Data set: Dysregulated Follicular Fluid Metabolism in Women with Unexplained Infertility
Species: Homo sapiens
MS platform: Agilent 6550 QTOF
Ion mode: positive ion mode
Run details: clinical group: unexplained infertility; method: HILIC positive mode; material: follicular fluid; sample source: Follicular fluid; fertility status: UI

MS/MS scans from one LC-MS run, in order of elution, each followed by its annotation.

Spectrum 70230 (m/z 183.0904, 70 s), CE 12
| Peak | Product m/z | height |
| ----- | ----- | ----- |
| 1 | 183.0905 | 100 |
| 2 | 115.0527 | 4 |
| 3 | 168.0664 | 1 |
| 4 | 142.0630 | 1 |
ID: C12H10N2, seen as [M+H]+; assigned to Harman, Cc1nccc2c1[nH]c1ccccc12. Class: Harmala alkaloids.
Possible structures for C12H10N2 [M+H]+ (probability): Harman, Cc1nccc2c1[nH]c1ccccc12, p=0.92 | not listed, p=0.08
Peak formulas, by exact mass: 183.0905 C12H11N2+ (precursor) | 168.0664 C11H8N2+• | 142.0630 C10H8N+ | 115.0527 C9H7+

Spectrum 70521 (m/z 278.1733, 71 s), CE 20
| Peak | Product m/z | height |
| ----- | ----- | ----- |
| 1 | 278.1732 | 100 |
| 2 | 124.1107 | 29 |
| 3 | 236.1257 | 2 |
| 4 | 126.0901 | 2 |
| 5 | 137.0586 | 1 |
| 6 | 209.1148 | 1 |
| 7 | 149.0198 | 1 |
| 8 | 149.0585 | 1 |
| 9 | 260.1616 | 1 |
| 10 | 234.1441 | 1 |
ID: Ion C16H24NO3+, likely [M+H]+ of C16H23NO3; structure open.
Peak formulas, by exact mass: 278.1732 C16H24NO3+ (precursor) | 236.1257 C13H18NO3+ | 209.1148 C12H17O3+ | 137.0586 C8H9O2+ | 126.0901 C7H12NO+ | 124.1107 C8H14N+

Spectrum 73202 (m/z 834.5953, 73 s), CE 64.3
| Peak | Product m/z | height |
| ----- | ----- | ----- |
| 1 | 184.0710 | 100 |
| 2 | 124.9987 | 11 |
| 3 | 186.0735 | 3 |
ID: [M+H]+ of PC 40:6, C48H84NO8P.
Peak formulas, by exact mass: 184.0710 C5H15NO4P+ | 124.9987 C2H6O4P+

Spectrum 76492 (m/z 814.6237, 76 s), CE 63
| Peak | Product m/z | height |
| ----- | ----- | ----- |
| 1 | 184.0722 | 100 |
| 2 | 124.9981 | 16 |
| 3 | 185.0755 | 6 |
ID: PC 38:2, C46H88NO8P, [M+H]+; phosphatidylcholine by its class-specific fragments.
Peak formulas, by exact mass: 184.0722 C5H15NO4P+ | 124.9981 C2H6O4P+

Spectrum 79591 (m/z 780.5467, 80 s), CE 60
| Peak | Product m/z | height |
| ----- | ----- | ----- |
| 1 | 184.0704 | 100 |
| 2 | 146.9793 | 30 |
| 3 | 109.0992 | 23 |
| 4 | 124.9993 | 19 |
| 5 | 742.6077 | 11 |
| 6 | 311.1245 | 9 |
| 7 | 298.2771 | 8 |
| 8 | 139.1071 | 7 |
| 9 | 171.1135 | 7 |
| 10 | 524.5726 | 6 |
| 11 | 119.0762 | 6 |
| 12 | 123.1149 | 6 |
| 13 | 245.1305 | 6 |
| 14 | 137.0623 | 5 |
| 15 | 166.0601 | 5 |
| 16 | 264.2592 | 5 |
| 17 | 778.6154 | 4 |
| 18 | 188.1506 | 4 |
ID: Ion formula C42H80NNaO8P+; adduct and structure open. Class: Glycerophospholipids. Another ion of the same compound would help confirm this.
Peak formulas, by exact mass: 524.5726 C35H74NO+ | 311.1245 C19H19O4+ | 245.1305 C19H17+ | 139.1071 C7H16NaO+ | 123.1149 C9H15+ | 109.0992 C8H13+

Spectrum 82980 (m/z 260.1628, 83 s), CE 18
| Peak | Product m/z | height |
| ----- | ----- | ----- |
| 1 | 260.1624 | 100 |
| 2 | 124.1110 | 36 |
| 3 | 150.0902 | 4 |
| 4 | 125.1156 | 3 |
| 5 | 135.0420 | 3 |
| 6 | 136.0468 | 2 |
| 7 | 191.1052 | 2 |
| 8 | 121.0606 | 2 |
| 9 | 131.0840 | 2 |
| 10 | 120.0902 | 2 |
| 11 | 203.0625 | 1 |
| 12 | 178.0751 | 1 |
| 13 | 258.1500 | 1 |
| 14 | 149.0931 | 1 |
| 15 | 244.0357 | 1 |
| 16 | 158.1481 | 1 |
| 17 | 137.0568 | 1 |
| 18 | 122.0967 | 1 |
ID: Ion formula C16H22NO2+; adduct and structure open.
Peak formulas, by exact mass: 260.1624 C16H22NO2+ (precursor) | 191.1052 C12H15O2+ | 150.0902 C9H12NO+ | 135.0420 C8H7O2+ | 131.0840 C10H11+ | 124.1110 C8H14N+

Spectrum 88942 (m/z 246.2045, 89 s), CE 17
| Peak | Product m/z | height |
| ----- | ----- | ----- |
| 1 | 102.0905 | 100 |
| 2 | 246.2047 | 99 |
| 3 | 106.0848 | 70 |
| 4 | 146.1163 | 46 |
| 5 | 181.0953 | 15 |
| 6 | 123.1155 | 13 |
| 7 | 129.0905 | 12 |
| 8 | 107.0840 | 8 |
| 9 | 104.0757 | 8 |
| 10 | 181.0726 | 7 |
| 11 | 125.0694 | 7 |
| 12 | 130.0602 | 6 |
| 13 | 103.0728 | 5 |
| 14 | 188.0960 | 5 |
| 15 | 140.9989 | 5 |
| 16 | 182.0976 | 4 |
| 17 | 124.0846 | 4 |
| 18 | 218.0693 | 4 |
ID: Ion C13H28NO3+, likely [M+H]+ of C13H27NO3; structure open.
Possible structures for C13H27NO3 [M+H]+ (probability): CC1(C)CC(O)CC(C)(C)N1CCOCCO (in silico), p=0.18 | CC1(C)CC(OCCO)CC(C)(C)N1CCO, p=0.05 | CC(C)(O)CON1C(C)(C)CC(O)CC1(C)C, p=0.03 | not listed, p=0.74
Peak formulas, by exact mass: 246.2047 C13H28NO3+ (precursor) | 146.1163 C7H16NO2+ | 129.0905 C7H13O2+ | 123.1155 C9H15+ | 107.0840 C8H11+ | 106.0848 C4H12NO2+ | 102.0905 C5H12NO+

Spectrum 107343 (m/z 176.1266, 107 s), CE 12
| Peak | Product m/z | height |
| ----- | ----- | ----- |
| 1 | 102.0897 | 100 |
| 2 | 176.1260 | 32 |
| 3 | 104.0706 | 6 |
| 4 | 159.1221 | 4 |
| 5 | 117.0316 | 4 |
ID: No confident match or formula.

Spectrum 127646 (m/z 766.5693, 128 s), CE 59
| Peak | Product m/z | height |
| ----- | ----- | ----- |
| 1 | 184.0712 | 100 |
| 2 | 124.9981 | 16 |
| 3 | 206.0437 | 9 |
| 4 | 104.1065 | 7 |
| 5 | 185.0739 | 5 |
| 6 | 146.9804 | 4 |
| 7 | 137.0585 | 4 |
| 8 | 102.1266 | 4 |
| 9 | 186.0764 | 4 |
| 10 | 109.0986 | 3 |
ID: Ion formula C44H81NO7P+; adduct and structure open. Class: Glycerophospholipids.
Peak formulas, by exact mass: 184.0712 C5H15NO4P+ | 137.0585 C8H9O2+ | 124.9981 C2H6O4P+ | 104.1065 C5H14NO+

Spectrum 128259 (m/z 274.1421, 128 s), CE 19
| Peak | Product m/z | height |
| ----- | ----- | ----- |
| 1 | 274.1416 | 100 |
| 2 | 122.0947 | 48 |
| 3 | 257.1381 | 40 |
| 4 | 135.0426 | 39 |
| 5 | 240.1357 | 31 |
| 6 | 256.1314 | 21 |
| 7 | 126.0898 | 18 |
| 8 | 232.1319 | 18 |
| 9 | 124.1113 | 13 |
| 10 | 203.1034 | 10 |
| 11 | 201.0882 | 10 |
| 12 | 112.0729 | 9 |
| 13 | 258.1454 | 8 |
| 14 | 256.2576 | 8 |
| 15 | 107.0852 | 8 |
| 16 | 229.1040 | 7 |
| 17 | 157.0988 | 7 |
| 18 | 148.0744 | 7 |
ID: Ion formula C16H20NO3+; adduct and structure open.
Possible structures for C16H19NO3 [M+H]+ (probability): Cc1cccc2c1C(=O)C1C(CC[N+]3([O-])CCCC13)O2, p=0.42 | not listed, p=0.58
Peak formulas, by exact mass: 274.1416 C16H20NO3+ (precursor) | 257.1381 C16H19NO2+• | 256.1314 C16H18NO2+ | 201.0882 C13H13O2+ | 157.0988 C12H13+ | 148.0744 C9H10NO+ | 135.0426 C8H7O2+ | 126.0898 C7H12NO+ | 124.1113 C8H14N+ | 122.0947 C8H12N+ | 107.0852 C8H11+

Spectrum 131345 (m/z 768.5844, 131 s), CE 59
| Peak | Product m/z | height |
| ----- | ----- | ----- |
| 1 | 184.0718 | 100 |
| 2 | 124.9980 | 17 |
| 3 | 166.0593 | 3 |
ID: ether phosphatidylcholine; PC O-36:4; C44H82NO7P; [M+H]+.
Peak formulas, by exact mass: 184.0718 C5H15NO4P+ | 124.9980 C2H6O4P+

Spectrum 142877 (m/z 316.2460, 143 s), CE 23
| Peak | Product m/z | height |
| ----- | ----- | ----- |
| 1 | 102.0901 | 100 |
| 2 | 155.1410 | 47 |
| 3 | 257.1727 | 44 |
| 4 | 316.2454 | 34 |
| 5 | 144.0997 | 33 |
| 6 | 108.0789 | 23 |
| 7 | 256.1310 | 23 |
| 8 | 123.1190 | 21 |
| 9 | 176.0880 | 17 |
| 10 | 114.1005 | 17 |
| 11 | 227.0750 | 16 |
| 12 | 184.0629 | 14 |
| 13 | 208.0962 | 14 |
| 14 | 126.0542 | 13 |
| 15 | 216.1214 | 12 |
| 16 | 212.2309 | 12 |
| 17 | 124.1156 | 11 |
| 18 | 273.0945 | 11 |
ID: Ion formula C17H34NO4+; adduct and structure open.
Peak formulas, by exact mass: 316.2454 C17H34NO4+ (precursor) | 257.1727 C14H25O4+ | 216.1214 C10H18NO4+ | 155.1410 C10H19O+ | 144.0997 C7H14NO2+ | 126.0542 C6H8NO2+ | 108.0789 C7H10N+ | 102.0901 C5H12NO+

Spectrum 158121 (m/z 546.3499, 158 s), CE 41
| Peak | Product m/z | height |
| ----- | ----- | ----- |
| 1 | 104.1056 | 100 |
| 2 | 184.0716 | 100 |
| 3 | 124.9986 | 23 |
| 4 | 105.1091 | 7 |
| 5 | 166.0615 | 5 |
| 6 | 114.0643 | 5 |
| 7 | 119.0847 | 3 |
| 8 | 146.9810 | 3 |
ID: Ion formula C26H54NNaO7P+; adduct and structure open. Class: Glycerophospholipids. Another ion of the same compound would help confirm this.
Peak formulas, by exact mass: 104.1056 C5H14NO+

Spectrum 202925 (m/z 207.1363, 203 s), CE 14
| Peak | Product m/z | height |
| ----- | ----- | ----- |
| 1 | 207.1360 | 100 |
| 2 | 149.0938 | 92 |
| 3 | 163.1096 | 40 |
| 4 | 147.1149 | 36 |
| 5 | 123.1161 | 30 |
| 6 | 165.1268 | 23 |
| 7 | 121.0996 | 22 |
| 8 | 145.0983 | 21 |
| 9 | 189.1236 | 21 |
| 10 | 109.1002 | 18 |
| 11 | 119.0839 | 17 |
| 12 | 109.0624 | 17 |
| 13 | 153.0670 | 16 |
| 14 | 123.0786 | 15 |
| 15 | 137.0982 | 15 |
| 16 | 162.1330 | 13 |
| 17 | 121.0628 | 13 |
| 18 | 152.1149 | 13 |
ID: Ion formula C13H19O2+; adduct and structure open.
Peak formulas, by exact mass: 207.1360 C13H19O2+ (precursor) | 163.1096 C11H15O+ | 149.0938 C10H13O+ | 147.1149 C11H15+ | 123.1161 C9H15+ | 123.0786 C8H11O+ | 121.0996 C9H13+ | 121.0628 C8H9O+ | 119.0839 C9H11+ | 109.1002 C8H13+

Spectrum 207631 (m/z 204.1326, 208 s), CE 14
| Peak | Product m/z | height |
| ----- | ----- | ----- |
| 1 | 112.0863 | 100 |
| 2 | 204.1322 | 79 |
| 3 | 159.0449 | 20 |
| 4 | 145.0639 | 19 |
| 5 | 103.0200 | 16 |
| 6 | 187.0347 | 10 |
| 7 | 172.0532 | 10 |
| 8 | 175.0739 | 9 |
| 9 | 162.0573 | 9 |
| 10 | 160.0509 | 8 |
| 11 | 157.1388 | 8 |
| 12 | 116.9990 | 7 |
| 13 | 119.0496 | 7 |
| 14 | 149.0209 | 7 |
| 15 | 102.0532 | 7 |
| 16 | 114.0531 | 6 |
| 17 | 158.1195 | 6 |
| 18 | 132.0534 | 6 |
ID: Unassigned.

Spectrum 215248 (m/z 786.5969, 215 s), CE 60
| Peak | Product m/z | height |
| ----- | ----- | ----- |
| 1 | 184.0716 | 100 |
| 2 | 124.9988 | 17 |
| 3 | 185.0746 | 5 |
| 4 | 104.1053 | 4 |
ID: Ion formula C44H85NO8P+; adduct and structure open. Class: Glycerophospholipids.
Peak formulas, by exact mass: 184.0716 C5H15NO4P+ | 124.9988 C2H6O4P+

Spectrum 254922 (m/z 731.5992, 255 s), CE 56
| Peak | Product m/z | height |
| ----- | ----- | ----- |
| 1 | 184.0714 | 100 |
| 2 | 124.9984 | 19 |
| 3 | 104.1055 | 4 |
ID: sphingomyelin; SM 36:1;O2; C41H83N2O6P; [M+H]+.
Peak formulas, by exact mass: 184.0714 C5H15NO4P+ | 124.9984 C2H6O4P+ | 104.1055 C5H14NO+

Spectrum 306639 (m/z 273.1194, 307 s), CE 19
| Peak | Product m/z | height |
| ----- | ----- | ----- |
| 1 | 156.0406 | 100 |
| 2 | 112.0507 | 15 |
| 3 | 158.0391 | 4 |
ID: Ion formula C10H22KN2O4+; adduct and structure open. Another ion of the same compound would help confirm this.
Peak formulas, by exact mass: 156.0406 C5H11KNO2+ | 112.0507 C4H11KN+

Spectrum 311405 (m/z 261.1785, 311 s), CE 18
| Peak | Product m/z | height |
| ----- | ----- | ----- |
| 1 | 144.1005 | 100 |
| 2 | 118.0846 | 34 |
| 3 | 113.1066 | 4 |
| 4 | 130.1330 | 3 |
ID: Ion formula C12H25N2O4+; adduct and structure open.
Peak formulas, by exact mass: 144.1005 C7H14NO2+ | 118.0846 C5H12NO2+ | 113.1066 C6H13N2+

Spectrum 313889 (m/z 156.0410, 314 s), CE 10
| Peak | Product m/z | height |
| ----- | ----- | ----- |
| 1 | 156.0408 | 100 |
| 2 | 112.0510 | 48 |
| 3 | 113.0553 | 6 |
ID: Ion formula C3H11NO4P+; adduct and structure open.

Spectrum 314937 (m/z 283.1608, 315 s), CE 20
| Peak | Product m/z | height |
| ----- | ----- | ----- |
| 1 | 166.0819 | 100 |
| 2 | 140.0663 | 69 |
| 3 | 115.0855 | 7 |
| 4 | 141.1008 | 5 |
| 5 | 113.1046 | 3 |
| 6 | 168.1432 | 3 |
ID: Ion formula C12H24N2NaO4+; adduct and structure open. Another ion of the same compound would help confirm this.
Peak formulas, by exact mass: 166.0819 C7H13NNaO2+ | 141.1008 C7H13N2O+ | 140.0663 C5H11NNaO2+ | 115.0855 C5H11N2O+

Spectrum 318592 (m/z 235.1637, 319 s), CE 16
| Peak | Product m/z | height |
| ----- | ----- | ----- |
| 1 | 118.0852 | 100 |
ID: Ion formula C10H23N2O4+; adduct and structure open. Class: Carboxylic acids and derivatives.
Peak formulas, by exact mass: 118.0852 C5H12NO2+

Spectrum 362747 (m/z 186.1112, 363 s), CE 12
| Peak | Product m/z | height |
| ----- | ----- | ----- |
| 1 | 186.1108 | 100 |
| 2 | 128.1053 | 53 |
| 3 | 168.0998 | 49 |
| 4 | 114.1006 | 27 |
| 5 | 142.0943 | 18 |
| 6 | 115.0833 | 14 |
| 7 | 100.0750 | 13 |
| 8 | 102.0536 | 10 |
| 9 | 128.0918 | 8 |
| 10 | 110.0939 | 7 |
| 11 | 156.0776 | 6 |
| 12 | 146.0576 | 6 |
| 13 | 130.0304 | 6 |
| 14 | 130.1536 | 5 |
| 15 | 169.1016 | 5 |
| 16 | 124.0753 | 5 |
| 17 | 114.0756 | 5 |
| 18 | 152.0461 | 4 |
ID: Ion formula C9H16NO3+; adduct and structure open.
Peak formulas, by exact mass: 186.1108 C9H16NO3+ (precursor) | 168.0998 C9H14NO2+ | 128.1053 C7H14NO+ | 124.0753 C7H10NO+ | 102.0536 C4H8NO2+ | 100.0750 C5H10NO+

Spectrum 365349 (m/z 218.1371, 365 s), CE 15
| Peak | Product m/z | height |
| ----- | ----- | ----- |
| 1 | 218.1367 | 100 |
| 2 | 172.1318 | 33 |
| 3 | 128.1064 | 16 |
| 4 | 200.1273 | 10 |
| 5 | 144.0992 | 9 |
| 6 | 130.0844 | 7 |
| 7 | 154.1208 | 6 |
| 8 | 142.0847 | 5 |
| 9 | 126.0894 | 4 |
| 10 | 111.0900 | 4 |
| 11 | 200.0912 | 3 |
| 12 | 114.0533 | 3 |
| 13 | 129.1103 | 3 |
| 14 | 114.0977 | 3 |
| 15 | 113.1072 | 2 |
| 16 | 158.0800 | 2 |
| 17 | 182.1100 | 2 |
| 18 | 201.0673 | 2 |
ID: Ion formula C10H20NO4+; adduct and structure open. Class: Carboxylic acids and derivatives.
Peak formulas, by exact mass: 218.1367 C10H20NO4+ (precursor) | 172.1318 C9H18NO2+ | 158.0800 C7H12NO3+ | 154.1208 C9H16NO+ | 142.0847 C7H12NO2+ | 130.0844 C6H12NO2+ | 128.1064 C7H14NO+ | 126.0894 C7H12NO+ | 114.0533 C5H8NO2+

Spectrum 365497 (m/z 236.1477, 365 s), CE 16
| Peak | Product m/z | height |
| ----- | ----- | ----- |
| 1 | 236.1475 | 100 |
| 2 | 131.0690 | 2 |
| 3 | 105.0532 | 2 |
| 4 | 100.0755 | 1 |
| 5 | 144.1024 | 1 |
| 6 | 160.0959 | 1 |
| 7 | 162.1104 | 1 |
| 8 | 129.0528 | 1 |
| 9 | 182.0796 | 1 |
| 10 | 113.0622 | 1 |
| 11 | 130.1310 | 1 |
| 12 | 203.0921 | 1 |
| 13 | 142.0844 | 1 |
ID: Ion formula C10H22NO5+; adduct and structure open. Another ion of the same compound would help confirm this.
Peak formulas, by exact mass: 236.1475 C10H22NO5+ (precursor) | 162.1104 C7H16NO3+ | 160.0959 C7H14NO3+ | 142.0844 C7H12NO2+ | 131.0690 C6H11O3+ | 129.0528 C6H9O3+ | 105.0532 C4H9O3+ | 100.0755 C5H10NO+

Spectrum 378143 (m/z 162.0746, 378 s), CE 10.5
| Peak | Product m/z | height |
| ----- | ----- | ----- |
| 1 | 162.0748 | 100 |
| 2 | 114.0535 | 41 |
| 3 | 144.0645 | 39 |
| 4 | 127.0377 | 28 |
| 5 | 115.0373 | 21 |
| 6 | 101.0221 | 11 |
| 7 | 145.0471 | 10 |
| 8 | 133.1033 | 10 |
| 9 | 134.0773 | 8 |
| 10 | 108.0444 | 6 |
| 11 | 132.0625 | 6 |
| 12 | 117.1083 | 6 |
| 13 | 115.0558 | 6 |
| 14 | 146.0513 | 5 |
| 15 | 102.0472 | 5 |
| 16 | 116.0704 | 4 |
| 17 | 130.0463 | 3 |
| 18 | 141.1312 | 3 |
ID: Ion formula C6H12NO4+; adduct and structure open.
Peak formulas, by exact mass: 162.0748 C6H12NO4+ (precursor) | 145.0471 C6H9O4+ | 144.0645 C6H10NO3+ | 127.0377 C6H7O3+ | 116.0704 C5H10NO2+ | 115.0373 C5H7O3+ | 114.0535 C5H8NO2+ | 101.0221 C4H5O3+

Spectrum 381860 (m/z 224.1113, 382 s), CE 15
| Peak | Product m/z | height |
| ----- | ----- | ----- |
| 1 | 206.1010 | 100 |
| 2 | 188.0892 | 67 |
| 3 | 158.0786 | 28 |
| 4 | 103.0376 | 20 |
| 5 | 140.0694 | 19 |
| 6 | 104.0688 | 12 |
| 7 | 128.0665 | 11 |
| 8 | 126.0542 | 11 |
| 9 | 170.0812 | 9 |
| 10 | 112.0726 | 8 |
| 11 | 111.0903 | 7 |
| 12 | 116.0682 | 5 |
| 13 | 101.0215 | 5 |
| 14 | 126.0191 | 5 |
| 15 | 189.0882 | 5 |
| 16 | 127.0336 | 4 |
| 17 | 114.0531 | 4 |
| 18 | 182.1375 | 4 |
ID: Ion C8H18NO6+, likely [M+H]+ of C8H17NO6; structure open. Class: Organooxygen compounds.
Possible structures for C8H17NO6 [M+H]+ (probability): 2-(2-aminoethoxy)-3,4,5,6-tetrahydroxyhexanal, NCCOC(C=O)C(O)C(O)C(O)CO, p=0.15 | O=CC(NCCO)C(O)C(O)C(O)CO (in silico), p=0.13 | 2-(dimethylaminooxy)-3,4,5,6-tetrahydroxyhexanal, CN(C)OC(C=O)C(O)C(O)C(O)CO, p=0.04 | not listed, p=0.68
Peak formulas, by exact mass: 206.1010 C8H16NO5+ | 188.0892 C8H14NO4+ | 158.0786 C7H12NO3+ | 140.0694 C7H10NO2+ | 126.0542 C6H8NO2+ | 114.0531 C5H8NO2+ | 104.0688 C4H10NO2+ | 103.0376 C4H7O3+ | 101.0215 C4H5O3+

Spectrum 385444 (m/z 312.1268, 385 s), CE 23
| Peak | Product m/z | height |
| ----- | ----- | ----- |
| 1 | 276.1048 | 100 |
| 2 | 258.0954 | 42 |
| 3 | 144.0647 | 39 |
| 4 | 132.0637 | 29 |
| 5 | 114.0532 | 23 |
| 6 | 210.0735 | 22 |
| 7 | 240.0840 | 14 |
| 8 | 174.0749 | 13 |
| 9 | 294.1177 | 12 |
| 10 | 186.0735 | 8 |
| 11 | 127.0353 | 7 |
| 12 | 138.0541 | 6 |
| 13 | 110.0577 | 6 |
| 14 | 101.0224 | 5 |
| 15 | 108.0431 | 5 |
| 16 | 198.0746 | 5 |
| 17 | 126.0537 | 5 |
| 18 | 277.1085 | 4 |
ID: Ion C11H22NO9+, likely [M+H]+ of C11H21NO9; structure open.
Peak formulas, by exact mass: 276.1048 C11H18NO7+ | 258.0954 C11H16NO6+ | 240.0840 C11H14NO5+ | 210.0735 C10H12NO4+ | 198.0746 C9H12NO4+ | 186.0735 C8H12NO4+ | 174.0749 C7H12NO4+ | 144.0647 C6H10NO3+ | 138.0541 C7H8NO2+ | 132.0637 C5H10NO3+ | 126.0537 C6H8NO2+ | 114.0532 C5H8NO2+ | 108.0431 C6H6NO+ | 101.0224 C4H5O3+

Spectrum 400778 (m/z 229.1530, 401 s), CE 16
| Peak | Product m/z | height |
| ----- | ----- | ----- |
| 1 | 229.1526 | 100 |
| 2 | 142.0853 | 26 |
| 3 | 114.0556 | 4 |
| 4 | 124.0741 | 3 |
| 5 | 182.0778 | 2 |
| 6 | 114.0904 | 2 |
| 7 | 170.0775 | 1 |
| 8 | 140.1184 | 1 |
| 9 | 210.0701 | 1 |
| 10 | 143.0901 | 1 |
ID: Ion formula C11H21N2O3+; adduct and structure open.
Possible structures (probability): Tmap, CC(C(=O)N1CCCC1C(=O)[O-])[N+](C)(C)C as [M]+, p=0.39 | C[N+](C)(C)CCC(=O)N1CCCC1C(=O)O as [M]+ (in silico), p=0.03 | not listed, p=0.58
Peak formulas, by exact mass: 229.1526 C11H21N2O3+ (precursor) | 142.0853 C7H12NO2+ | 124.0741 C7H10NO+ | 114.0904 C6H12NO+
